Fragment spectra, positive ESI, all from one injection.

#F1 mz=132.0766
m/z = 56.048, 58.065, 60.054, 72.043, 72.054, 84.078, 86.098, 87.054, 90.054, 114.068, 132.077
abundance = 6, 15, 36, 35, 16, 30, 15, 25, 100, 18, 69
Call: Likely formula C4H9N3O2 ([M+H]+, ion C4H10N3O2+). Likely class: Organonitrogen compounds. Confidence 0.94. It comes off at 82 s.
Peaks: 132.077: C4H10N3O2+ precursor; 114.068: C4H8N3O+ (H2O lost); 90.054: C3H8NO2+ (CH2N2 lost); 87.054: C3H7N2O+ (CH3NO lost); 72.043: C3H6NO+ (CH4N2O lost); 58.065: C3H8N+ (CH2N2O2 lost); 56.048: C3H6N+ (CH4N2O2 lost)
Structure candidates for C4H9N3O2 [M+H]+, most likely first: 3-Guanidinopropionic acid, NC(N)=NCCC(=O)O (0.17); 3-(hydrazinylmethylideneamino)propanoic acid, NN=CNCCC(=O)O (0.07); other (0.76)

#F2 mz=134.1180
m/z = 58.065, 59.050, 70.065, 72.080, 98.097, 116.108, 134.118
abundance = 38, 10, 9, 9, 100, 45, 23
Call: Likely formula C6H15NO2 ([M+H]+, ion C6H16NO2+). Likely class: Organooxygen compounds. Confidence 0.99. It comes off at 86 s.
Peaks: 134.118: C6H16NO2+ precursor; 116.108: C6H14NO+ (H2O lost); 98.097: C6H12N+ (2 H2O lost); 72.080: C4H10N+ (C2H6O2 lost); 70.065: C4H8N+ (C2H8O2 lost); 59.050: C3H7O+ (C3H9NO lost); 58.065: C3H8N+ (C3H8O2 lost)
Structure candidates for C6H15NO2 [M+H]+, most likely first: 1-(1-hydroxypropan-2-ylamino)propan-2-ol, CC(O)CNC(C)CO (0.07); 2-(3-hydroxypropylamino)propan-1-ol, CC(CO)NCCCO (0.05); Diisopropanolamine, CC(O)CNCC(C)O (0.05); other (0.83)

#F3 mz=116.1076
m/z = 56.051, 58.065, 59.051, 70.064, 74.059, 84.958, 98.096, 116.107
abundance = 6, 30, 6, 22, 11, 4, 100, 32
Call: Ion formula C6H14NO+; adduct and structure open. Confidence 1.00. It comes off at 88 s.
Peaks: 116.107: C6H14NO+ precursor; 98.096: C6H12N+ (H2O lost); 74.059: C3H8NO+ (C3H6 lost); 70.064: C4H8N+ (C2H6O lost); 58.065: C3H8N+ (C3H6O lost)

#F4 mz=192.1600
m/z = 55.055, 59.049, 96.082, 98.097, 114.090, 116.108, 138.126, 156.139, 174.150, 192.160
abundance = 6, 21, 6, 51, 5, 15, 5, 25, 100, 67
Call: Triisopropanolamine, C9H21NO3, [M+H]+, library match (level 2). SMILES CC(O)CN(CC(C)O)CC(C)O. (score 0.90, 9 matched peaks). It comes off at 99 s.
Peaks: 192.160: C9H22NO3+ precursor; 174.150: C9H20NO2+ (H2O lost); 156.139: C9H18NO+ (2 H2O lost); 138.126: C9H16N+ (3 H2O lost); 116.108: C6H14NO+ (C3H8O2 lost); 98.097: C6H12N+ (C3H10O3 lost); 96.082: C6H10N+ (C3H12O3 lost); 59.049: C3H7O+

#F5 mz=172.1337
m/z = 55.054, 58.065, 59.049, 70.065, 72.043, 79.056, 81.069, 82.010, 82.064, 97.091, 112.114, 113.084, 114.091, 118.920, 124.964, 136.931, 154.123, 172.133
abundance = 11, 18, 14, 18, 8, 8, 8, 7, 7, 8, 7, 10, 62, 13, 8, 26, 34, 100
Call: Ion formula C9H18NO2+; adduct and structure open. Confidence 0.99. It comes off at 124 s.
Peaks: 172.133: C9H18NO2+ precursor; 154.123: C9H16NO+ (H2O lost); 114.091: C6H12NO+ (C3H6O lost); 82.064: C5H8N+ (C4H10O2 lost); 81.069: C6H9+ (C3H9NO2 lost); 79.056: C6H7+ (C3H11NO2 lost); 70.065: C4H8N+; 59.049: C3H7O+; 58.065: C3H8N+; 55.054: C4H7+

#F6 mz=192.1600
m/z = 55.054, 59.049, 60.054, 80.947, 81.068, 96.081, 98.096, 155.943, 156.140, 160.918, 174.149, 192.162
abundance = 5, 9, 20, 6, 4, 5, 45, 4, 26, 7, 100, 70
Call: C9H21NO3, [M+H]+: Triisopropanolamine or an isomer (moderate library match). CC(O)CN(CC(C)O)CC(C)O. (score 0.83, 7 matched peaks). It comes off at 132 s.
Peaks: 192.162: C9H22NO3+ precursor; 174.149: C9H20NO2+ (H2O lost); 156.140: C9H18NO+ (2 H2O lost); 98.096: C6H12N+ (C3H10O3 lost); 96.081: C6H10N+ (C3H12O3 lost); 59.049: C3H7O+

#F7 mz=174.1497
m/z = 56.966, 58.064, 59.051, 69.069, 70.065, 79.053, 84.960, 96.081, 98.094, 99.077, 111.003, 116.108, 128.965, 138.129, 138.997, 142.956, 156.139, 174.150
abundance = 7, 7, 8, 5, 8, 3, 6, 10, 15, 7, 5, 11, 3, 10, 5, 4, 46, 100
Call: Ion formula C9H20NO2+; adduct and structure open. Confidence 1.00. It comes off at 136 s.
Peaks: 174.150: C9H20NO2+ precursor; 156.139: C9H18NO+ (H2O lost); 138.129: C9H16N+ (2 H2O lost); 116.108: C6H14NO+ (C3H6O lost); 96.081: C6H10N+ (C3H10O2 lost); 79.053: C6H7+ (C3H13NO2 lost); 70.065: C4H8N+; 69.069: C5H9+; 59.051: C3H7O+; 58.064: C3H8N+
Structure candidates, most likely first: Triisopropanolamine, CC(O)CN(CC(C)O)CC(C)O as [M+H-H2O]+ (0.30); 1-(2,6-dimethylmorpholin-4-yl)propan-2-ol, CC(O)CN1CC(C)OC(C)C1 as [M+H]+ (0.14); other (0.56)

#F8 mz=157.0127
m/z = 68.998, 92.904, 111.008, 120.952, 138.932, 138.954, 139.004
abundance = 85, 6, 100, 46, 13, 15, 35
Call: Likely formula C6H4O5 ([M+H]+, ion C6H5O5+). Confidence 0.97. It comes off at 143 s.
Peaks: 111.008: C5H3O3+ (CH2O2 lost); 68.998: C3HO2+ (C3H4O3 lost)
Structure candidates, most likely first: 4-hydroxy-6-oxopyran-3-carboxylic acid, O=C(O)c1coc(=O)cc1O as [M+H]+ (0.13); Citric acid, O=C(O)CC(O)(CC(=O)O)C(=O)O as [M+H-2H2O]+ (0.05); O=C(O)c1cc(=O)cc(O)o1 as [M+H]+ (in silico) (0.03); other (0.79)

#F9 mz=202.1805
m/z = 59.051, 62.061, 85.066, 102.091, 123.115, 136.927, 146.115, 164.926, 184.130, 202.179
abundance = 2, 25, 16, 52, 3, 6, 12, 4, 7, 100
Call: [M+H]+, C11H23NO2, CC1(C)CC(O)CC(C)(C)N1CCO, 4-Hydroxy-1-(2-hydroxyethyl)-2,2,6,6-tetramethylpiperidine [level 2]. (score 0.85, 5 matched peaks). It comes off at 146 s.
Peaks: 202.179: C11H24NO2+ precursor; 123.115: C9H15+ (C2H9NO2 lost); 102.091: C5H12NO+; 85.066: C5H9O+; 62.061: C2H8NO+

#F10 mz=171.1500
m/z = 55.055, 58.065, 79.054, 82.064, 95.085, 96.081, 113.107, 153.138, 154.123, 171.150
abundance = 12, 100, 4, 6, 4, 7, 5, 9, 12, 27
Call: Likely formula C9H18N2O ([M+H]+, ion C9H19N2O+). Confidence 0.96. It comes off at 148 s.
Peaks: 171.150: C9H19N2O+ precursor; 154.123: C9H16NO+ (NH3 lost); 153.138: C9H17N2+ (H2O lost); 113.107: C6H13N2+ (C3H6O lost); 96.081: C6H10N+ (C3H9NO lost); 95.085: C7H11+ (C2H8N2O lost); 82.064: C5H8N+ (C4H11NO lost); 79.054: C6H7+ (C3H12N2O lost); 58.065: C3H8N+; 55.055: C4H7+
Structure candidates for C9H18N2O [M+H]+, most likely first: CC1(C)CC(=NO)CC(C)(C)N1 (0.38); other (0.62)

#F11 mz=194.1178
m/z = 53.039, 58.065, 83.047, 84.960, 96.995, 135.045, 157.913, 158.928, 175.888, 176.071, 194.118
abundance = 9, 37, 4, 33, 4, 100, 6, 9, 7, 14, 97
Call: Ion formula C11H16NO2+; adduct and structure open. Confidence 1.00. It comes off at 158 s.
Peaks: 194.118: C11H16NO2+ precursor; 135.045: C8H7O2+ (C3H9N lost); 58.065: C3H8N+; 53.039: C4H5+
Structure candidates for C11H16NO2 [M]+, most likely first: (4-carboxyphenyl)methyl-trimethylazanium, C[N+](C)(C)Cc1ccc(C(=O)O)cc1 (0.52); (3-carboxyphenyl)methyl-trimethylazanium, C[N+](C)(C)Cc1cccc(C(=O)O)c1 (0.05); other (0.43)

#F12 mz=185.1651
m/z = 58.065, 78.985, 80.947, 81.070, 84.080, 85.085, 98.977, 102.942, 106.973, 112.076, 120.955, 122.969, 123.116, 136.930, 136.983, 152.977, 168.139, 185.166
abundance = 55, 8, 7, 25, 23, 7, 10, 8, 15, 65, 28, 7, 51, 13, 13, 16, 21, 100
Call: Ion formula C10H21N2O+; adduct and structure open. Confidence 1.00. It comes off at 162 s.
Peaks: 185.166: C10H21N2O+ precursor; 168.139: C10H18NO+ (NH3 lost); 123.116: C9H15+ (CH6N2O lost); 112.076: C6H10NO+ (C4H11N lost); 84.080: C5H10N+; 81.070: C6H9+; 58.065: C3H8N+

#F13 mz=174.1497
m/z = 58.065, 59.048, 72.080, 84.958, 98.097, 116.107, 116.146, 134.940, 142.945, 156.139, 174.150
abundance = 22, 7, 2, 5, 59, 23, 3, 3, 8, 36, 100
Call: Ion formula C9H20NO2+; adduct and structure open. Confidence 1.00. It comes off at 166 s.
Peaks: 174.150: C9H20NO2+ precursor; 156.139: C9H18NO+ (H2O lost); 116.107: C6H14NO+ (C3H6O lost); 98.097: C6H12N+ (C3H8O2 lost); 72.080: C4H10N+; 59.048: C3H7O+; 58.065: C3H8N+

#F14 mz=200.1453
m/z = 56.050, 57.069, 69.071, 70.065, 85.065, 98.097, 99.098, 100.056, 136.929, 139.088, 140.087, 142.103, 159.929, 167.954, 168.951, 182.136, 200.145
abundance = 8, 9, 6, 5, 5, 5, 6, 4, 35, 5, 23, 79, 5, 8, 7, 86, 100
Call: C9H18BNO3, [M+H]+: Triisopropanolamine borate or an isomer (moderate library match). CC1CN2CC(C)OB(O1)OC(C)C2. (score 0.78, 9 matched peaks). It comes off at 231 s.

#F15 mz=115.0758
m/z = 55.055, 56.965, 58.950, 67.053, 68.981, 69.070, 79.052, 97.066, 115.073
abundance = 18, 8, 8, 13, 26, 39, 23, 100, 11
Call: Likely formula C6H10O2 ([M+H]+, ion C6H11O2+). Confidence 0.97. It comes off at 281 s.
Peaks: 97.066: C6H9O+ (H2O lost); 69.070: C5H9+ (CH2O2 lost); 67.053: C5H7+ (CH4O2 lost); 55.055: C4H7+ (C2H4O2 lost)
Structure candidates for C6H10O2 [M+H]+, most likely first: 2-Hexenoic acid, CCCC=CC(=O)O (0.14); Gamma-Caprolactone, CCC1CCC(=O)O1 (0.09); 4-Methyl-2-pentenoic acid, CC(C)C=CC(=O)O (0.07); Hexane-2,5-dione, CC(=O)CCC(C)=O (0.07); 3-methyl-2Z-pentenoic acid, CCC(C)=CC(=O)O (0.04); other (0.59)

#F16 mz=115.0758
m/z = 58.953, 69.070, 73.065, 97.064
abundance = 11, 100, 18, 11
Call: Likely formula C6H10O2 ([M+H]+, ion C6H11O2+). Likely class: Lactones. Confidence 0.93. It comes off at 363 s.
Peaks: 97.064: C6H9O+ (H2O lost); 73.065: C4H9O+ (C2H2O lost); 69.070: C5H9+ (CH2O2 lost)
Structure candidates for C6H10O2 [M+H]+, most likely first: Caprolactone, O=C1CCCCCO1 (0.38); 5-Hexanolide, CC1CCCC(=O)O1 (0.07); Gamma-Caprolactone, CCC1CCC(=O)O1 (0.05); other (0.50)

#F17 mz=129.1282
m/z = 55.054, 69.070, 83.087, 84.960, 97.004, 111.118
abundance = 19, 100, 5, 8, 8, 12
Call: Ion formula C8H17O+; adduct and structure open. Confidence 1.00. It comes off at 508 s.
Peaks: 111.118: C8H15+ (H2O lost); 69.070: C5H9+ (C3H8O lost); 55.054: C4H7+ (C4H10O lost)

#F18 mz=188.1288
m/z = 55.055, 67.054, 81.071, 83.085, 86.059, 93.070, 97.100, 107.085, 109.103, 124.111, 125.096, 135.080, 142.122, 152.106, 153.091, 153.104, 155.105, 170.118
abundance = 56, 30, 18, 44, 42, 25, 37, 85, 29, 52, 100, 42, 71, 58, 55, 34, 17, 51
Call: Likely formula C9H17NO3 ([M+H]+, ion C9H18NO3+). Likely class: Fatty Acyls. Confidence 0.93. It comes off at 508 s.
Peaks: 170.118: C9H16NO2+ (H2O lost); 153.091: C9H13O2+ (H2O + NH3 lost); 152.106: C9H14NO+ (2 H2O lost); 142.122: C8H16NO+ (CH2O2 lost); 135.080: C9H11O+ (2 H2O + NH3 lost); 125.096: C8H13O+ (CH5NO2 lost); 124.111: C8H14N+ (CH2O2 + H2O lost); 107.085: C8H11+ (CH7NO3 lost); 97.100: C7H13+ (C2H5NO3 lost); 93.070: C7H9+ (C2H9NO3 lost); 86.059: C4H8NO+; 83.085: C6H11+; 81.071: C6H9+; 67.054: C5H7+; 55.055: C4H7+
Structure candidates for C9H17NO3 [M+H]+, most likely first: 9-amino-9-oxononanoic acid, NC(=O)CCCCCCCC(=O)O (0.52); 8-amino-7-oxononanoic acid, CC(N)C(=O)CCCCCC(=O)O (0.07); 8-amino-2-methyl-8-oxooctanoic acid, CC(CCCCCC(N)=O)C(=O)O (0.05); other (0.36)

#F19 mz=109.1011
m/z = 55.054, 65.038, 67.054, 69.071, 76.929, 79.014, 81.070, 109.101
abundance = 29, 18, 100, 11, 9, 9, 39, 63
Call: Ion formula C8H13+; adduct and structure open. Confidence 1.00. It comes off at 567 s.
Peaks: 109.101: C8H13+ precursor; 81.070: C6H9+ (C2H4 lost); 69.071: C5H9+ (C3H4 lost); 67.054: C5H7+ (C3H6 lost); 65.038: C5H5+ (C3H8 lost); 55.054: C4H7+ (C4H6 lost)

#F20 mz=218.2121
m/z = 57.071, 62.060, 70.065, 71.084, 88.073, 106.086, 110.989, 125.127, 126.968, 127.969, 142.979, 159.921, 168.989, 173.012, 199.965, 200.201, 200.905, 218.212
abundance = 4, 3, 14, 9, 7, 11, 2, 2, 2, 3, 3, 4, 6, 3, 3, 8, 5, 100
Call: Likely formula C12H27NO2 ([M+H]+, ion C12H28NO2+). Confidence 0.90. It comes off at 586 s.
Peaks: 218.212: C12H28NO2+ precursor; 200.201: C12H26NO+ (H2O lost); 106.086: C4H12NO2+; 71.084: C5H11+; 70.065: C4H8N+; 62.060: C2H8NO+; 57.071: C4H9+
Structure candidates, most likely first: 2-[2-hydroxyethyl(octyl)amino]ethanol, CCCCCCCCN(CCO)CCO as [M+H]+ (0.18); Dodecanoic acid, CCCCCCCCCCCC(=O)O as [M+NH4]+ (0.07); other (0.75)

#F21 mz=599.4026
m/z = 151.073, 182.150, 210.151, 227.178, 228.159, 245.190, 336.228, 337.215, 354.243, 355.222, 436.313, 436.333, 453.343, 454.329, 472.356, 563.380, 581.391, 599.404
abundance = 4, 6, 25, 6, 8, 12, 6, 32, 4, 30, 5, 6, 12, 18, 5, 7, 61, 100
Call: Likely formula C30H54N4O8 ([M+H]+, ion C30H55N4O8+). Confidence 0.94. It comes off at 629 s.
Peaks: 599.404: C30H55N4O8+ precursor; 581.391: C30H53N4O7+ (H2O lost); 563.380: C30H51N4O6+ (2 H2O lost); 472.356: C28H46N3O3+; 453.343: C24H45N4O4+; 436.333: C28H42N3O+; 337.215: C18H29N2O4+; 336.228: C18H30N3O3+; 245.190: C17H25O+; 228.159: C12H22NO3+; 227.178: C17H23+; 210.151: C12H20NO2+
Structure candidates for C30H54N4O8 [M+H]+, most likely first: O=C(O)CCCCC(=O)NCCCCCCNC(=O)CCCCC(=O)NCCCCCCNC(=O)CCCCC(=O)O (in silico) (0.13); O=C(O)CCCCCNC(=O)CCCCCNC(=O)CCCCCNC(=O)CCCCCNC(=O)CCCCC(=O)O (0.05); O=C(O)CCCCCNC(=O)CCCCCNC(=O)CCCCC(=O)NCCCCCC(=O)NCCCCCC(=O)O (0.03); other (0.79)

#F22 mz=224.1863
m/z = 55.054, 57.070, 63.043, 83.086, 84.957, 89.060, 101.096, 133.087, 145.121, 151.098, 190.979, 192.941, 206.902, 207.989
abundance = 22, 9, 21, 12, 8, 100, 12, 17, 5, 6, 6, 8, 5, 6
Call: Best structure, with high confidence: Triethylene glycol monobutyl ether, CCCCOCCOCCOCCO (C10H22O4, [M+NH4]+). Likely class: Organooxygen compounds. Confidence 0.92. It comes off at 630 s.
Peaks: 151.098: C6H15O4+ (C4H11N lost); 101.096: C6H13O+; 89.060: C4H9O2+; 83.086: C6H11+; 63.043: C2H7O2+; 57.070: C4H9+; 55.054: C4H7+
Structure candidates for C10H22O4 [M+NH4]+, most likely first: Triethylene glycol monobutyl ether, CCCCOCCOCCOCCO (0.92); other (0.08)

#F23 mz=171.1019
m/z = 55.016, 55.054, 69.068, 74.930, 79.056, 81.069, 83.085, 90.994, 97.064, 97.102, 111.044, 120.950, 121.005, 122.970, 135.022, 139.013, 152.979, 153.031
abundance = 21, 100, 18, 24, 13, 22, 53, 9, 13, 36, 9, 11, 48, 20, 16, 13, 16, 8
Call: Ion formula C9H15O3+; adduct and structure open. Confidence 0.99. It comes off at 633 s.
Peaks: 111.044: C6H7O2+ (C3H8O lost); 97.102: C7H13+ (C2H2O3 lost); 97.064: C6H9O+ (C3H6O2 lost); 83.085: C6H11+ (C3H4O3 lost); 81.069: C6H9+ (C3H6O3 lost); 79.056: C6H7+ (C3H8O3 lost); 55.054: C4H7+
Structure candidates for C9H14O3 [M+H]+, most likely first: 3,3,4,4-tetramethyloxane-2,6-dione, CC1(C)CC(=O)OC(=O)C1(C)C (0.05); 3-methyl-3-propyloxane-2,6-dione, CCCC1(C)CCC(=O)OC1=O (0.05); 3-(2-methylpropyl)oxane-2,6-dione, CC(C)CC1CCC(=O)OC1=O (0.05); 3-butyloxane-2,6-dione, CCCCC1CCC(=O)OC1=O (0.03); 3,3-diethyloxane-2,6-dione, CCC1(CC)CCC(=O)OC1=O (0.03); other (0.79)

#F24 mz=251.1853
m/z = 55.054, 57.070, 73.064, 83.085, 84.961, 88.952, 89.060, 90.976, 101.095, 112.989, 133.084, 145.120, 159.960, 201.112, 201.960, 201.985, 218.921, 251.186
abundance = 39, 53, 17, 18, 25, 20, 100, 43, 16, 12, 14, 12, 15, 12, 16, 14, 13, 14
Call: Likely formula C12H26O5 ([M+H]+, ion C12H27O5+). Likely class: Organooxygen compounds. Confidence 0.93. It comes off at 657 s.
Peaks: 251.186: C12H27O5+ precursor; 101.095: C6H13O+; 89.060: C4H9O2+; 83.085: C6H11+; 73.064: C4H9O+; 57.070: C4H9+; 55.054: C4H7+
Structure candidates for C12H26O5 [M+H]+, most likely first: Tetraethyleneglycol monobutyl ether, CCCCOCCOCCOCCOCCO (0.32); 1-[2-[2-(2-hydroxyethoxy)ethoxy]ethoxy]hexan-2-ol, CCCCC(O)COCCOCCOCCO (0.03); other (0.65)

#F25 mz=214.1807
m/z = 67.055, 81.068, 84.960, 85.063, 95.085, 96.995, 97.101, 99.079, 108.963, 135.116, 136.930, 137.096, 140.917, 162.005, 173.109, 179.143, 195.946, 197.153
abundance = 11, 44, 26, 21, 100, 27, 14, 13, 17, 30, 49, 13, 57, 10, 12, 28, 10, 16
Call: Ion formula C12H24NO2+; adduct and structure open. Confidence 0.98. It comes off at 745 s.
Peaks: 197.153: C12H21O2+ (NH3 lost); 179.143: C12H19O+ (H2O + NH3 lost); 137.096: C9H13O+ (C3H11NO lost); 135.116: C10H15+ (C2H9NO2 lost); 99.079: C6H11O+; 97.101: C7H13+; 95.085: C7H11+; 85.063: C5H9O+; 67.055: C5H7+

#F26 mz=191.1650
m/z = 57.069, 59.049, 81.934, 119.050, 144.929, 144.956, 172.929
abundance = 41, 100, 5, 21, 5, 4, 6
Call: Likely formula C10H22O3 ([M+H]+, ion C10H23O3+). Likely class: Organooxygen compounds. Confidence 0.97. It comes off at 750 s.
Peaks: 59.049: C3H7O+; 57.069: C4H9+
Structure candidates for C10H22O3 [M+H]+, most likely first: 1-(1-butoxypropan-2-yloxy)propan-2-ol, CCCCOCC(C)OCC(C)O (0.24); 2-(2-butoxypropoxy)propan-1-ol, CCCCOC(C)COC(C)CO (0.05); 3-(3-butoxypropoxy)propan-1-ol, CCCCOCCCOCCCO (in silico) (0.03); other (0.68)

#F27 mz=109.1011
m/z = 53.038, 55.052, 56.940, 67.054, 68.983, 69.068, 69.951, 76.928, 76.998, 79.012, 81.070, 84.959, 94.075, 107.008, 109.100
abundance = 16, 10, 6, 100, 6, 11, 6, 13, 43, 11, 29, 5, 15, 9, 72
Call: Ion formula C8H13+; adduct and structure open. This ion alone may not settle the call. Confidence 0.97. It comes off at 760 s.
Peaks: 109.100: C8H13+ precursor; 81.070: C6H9+ (C2H4 lost); 67.054: C5H7+ (C3H6 lost); 53.038: C4H5+ (C4H8 lost)

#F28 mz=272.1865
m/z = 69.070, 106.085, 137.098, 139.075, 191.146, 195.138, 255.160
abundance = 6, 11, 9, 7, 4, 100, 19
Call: Ion formula C14H26NO4+; adduct and structure open. Confidence 1.00. It comes off at 781 s.
Peaks: 255.160: C14H23O4+ (NH3 lost); 195.138: C12H19O2+ (C2H7NO2 lost); 139.075: C8H11O2+; 137.098: C9H13O+; 69.070: C5H9+

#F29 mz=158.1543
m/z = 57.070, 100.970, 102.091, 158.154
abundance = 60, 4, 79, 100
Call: Likely formula C9H19NO ([M+H]+, ion C9H20NO+). Confidence 0.96. It comes off at 782 s.
Peaks: 158.154: C9H20NO+ precursor; 102.091: C5H12NO+ (C4H8 lost); 57.070: C4H9+

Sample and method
Mass spectrometer: 6545 Q-TOF LC/MS
Run type: blank
Dataset: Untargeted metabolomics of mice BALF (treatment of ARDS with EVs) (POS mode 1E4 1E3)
